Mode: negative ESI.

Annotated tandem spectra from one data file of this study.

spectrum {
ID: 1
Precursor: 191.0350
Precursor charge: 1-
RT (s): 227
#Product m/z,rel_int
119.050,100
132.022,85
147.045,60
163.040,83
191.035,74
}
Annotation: C10H7O4-; most likely C10H8O4 as [M-H]-. No structure assigned. (p = 0.99).
Chance of each structure for C10H8O4 [M-H]-: 4-Methylesculetin, Cc1cc(=O)oc2cc(O)c(O)cc12 (0.15); 6-methoxy-4-methyl-2-benzofuran-1,3-dione, COc1cc(C)c2c(c1)C(=O)OC2=O (0.04); something else (0.81)

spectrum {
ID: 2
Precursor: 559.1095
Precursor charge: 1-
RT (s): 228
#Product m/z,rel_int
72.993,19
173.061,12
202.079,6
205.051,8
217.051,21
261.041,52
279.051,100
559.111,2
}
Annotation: Ion formula C26H23O14-; adduct and structure open. (p = 1.00)

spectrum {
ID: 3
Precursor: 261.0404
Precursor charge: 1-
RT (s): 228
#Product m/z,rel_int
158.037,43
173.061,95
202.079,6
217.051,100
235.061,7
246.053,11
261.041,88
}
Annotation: Ion formula C13H9O6-; adduct and structure open. (p = 1.00)

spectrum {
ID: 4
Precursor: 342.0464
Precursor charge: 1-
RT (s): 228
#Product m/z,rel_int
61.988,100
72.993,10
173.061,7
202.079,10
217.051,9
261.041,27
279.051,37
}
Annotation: Level 4: C13H12NO10-.

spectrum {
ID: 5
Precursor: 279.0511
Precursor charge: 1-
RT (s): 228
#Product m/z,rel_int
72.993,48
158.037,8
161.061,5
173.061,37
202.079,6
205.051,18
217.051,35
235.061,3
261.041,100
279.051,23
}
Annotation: Ion formula C13H11O7-; adduct and structure open. (p = 1.00) Possibly an in-source product of 4.

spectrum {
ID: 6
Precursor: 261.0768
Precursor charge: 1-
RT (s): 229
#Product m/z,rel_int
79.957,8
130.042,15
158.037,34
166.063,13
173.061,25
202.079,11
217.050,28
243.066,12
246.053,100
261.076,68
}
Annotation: C14H13O5-; most likely C14H14O5 as [M-H]-. No structure assigned. (p = 0.97)

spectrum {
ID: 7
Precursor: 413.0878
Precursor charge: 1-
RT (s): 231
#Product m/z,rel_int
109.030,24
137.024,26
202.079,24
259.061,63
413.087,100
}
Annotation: Ion formula C21H17O9-; adduct and structure open. (p = 0.95)

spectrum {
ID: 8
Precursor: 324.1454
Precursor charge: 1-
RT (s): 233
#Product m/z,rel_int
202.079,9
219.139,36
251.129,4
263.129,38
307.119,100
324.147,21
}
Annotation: Ion formula probably C16H22NO6-. (p = 0.78)
